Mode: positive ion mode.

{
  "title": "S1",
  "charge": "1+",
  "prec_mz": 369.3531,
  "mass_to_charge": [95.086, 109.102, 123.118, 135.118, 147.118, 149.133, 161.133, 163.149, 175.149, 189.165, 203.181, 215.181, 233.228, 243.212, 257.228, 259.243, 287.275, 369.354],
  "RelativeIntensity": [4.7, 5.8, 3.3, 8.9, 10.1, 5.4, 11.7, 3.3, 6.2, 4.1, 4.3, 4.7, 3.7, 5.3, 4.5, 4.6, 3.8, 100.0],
  "label": ["C7H11+", "C8H13+", "C9H15+", "C10H15+", "C11H15+", "C11H17+", "C12H17+", "C12H19+", "C13H19+", "C14H21+", "C15H23+", "C16H23+", "C17H29+", "C18H27+", "C19H29+", "C19H31+", "C21H35+", "C27H45+ (precursor)"]
}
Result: Composition C27H45+; not identified further. Class: Steroids and steroid derivatives. Retention time: 29.1 min.

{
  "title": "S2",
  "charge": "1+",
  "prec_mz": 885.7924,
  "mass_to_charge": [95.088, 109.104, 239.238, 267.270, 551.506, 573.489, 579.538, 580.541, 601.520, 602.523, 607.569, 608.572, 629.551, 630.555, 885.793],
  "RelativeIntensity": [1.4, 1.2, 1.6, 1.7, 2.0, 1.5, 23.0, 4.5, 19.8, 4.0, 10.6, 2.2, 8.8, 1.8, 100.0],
  "label": ["", "", "C16H31O+", "C18H35O+", "C35H67O4+", "C35H66NaO4+", "C37H71O4+", "", "C37H70NaO4+", "", "C39H75O4+", "", "C39H74NaO4+", "", "C55H106NaO6+ (precursor)"]
}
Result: C55H106NaO6+; most likely C55H106O6 as [M+Na]+. No structure assigned. Class: Glycerolipids. Retention time: 29.2 min.

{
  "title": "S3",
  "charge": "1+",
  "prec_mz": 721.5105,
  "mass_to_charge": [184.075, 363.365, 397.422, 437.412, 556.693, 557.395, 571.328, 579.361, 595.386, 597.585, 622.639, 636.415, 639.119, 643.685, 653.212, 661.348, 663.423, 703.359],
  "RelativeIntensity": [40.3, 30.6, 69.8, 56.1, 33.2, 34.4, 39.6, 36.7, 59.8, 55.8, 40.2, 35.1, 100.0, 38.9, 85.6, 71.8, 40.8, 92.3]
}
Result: Not annotated. Retention time: 31.6 min.

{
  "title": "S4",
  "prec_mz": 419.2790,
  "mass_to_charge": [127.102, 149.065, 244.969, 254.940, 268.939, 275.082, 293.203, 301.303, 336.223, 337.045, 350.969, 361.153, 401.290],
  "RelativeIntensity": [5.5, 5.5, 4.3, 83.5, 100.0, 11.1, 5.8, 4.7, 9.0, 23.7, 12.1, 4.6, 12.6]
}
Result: No confident match or formula. Retention time: 31.9 min.

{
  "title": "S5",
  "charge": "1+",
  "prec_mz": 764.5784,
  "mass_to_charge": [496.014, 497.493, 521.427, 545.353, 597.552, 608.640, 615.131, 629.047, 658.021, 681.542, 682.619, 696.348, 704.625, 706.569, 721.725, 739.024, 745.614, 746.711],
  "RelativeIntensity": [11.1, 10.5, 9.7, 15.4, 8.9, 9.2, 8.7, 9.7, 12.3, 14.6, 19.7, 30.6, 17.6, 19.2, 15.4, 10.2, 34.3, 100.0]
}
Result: Unassigned. Retention time: 32.1 min.

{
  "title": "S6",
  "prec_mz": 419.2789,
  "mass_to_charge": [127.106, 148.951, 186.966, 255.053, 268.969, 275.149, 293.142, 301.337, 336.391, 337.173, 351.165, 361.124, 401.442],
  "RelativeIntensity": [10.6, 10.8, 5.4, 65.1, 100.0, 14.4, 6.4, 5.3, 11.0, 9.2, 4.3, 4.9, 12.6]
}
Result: Not annotated. Retention time: 33.2 min.

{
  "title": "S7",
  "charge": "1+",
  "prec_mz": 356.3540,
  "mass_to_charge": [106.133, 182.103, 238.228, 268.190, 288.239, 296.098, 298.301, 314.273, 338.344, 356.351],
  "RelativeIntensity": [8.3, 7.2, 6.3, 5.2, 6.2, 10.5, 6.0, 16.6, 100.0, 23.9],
  "label": ["", "", "", "", "", "", "", "", "C22H44NO+", "C22H46NO2+ (precursor)"]
}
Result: Composition C22H46NO2+; not identified further. Retention time: 33.8 min.

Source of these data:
Organism: Homo sapiens
Acquired on: LTQ Orbitrap Velos
Study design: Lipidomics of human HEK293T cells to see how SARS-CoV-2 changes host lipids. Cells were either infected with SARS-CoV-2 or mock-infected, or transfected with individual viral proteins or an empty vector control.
Sample: treatment: viral protein NSP11 plasmid; time: 48 h; material: cells; strain: HEK293T
Data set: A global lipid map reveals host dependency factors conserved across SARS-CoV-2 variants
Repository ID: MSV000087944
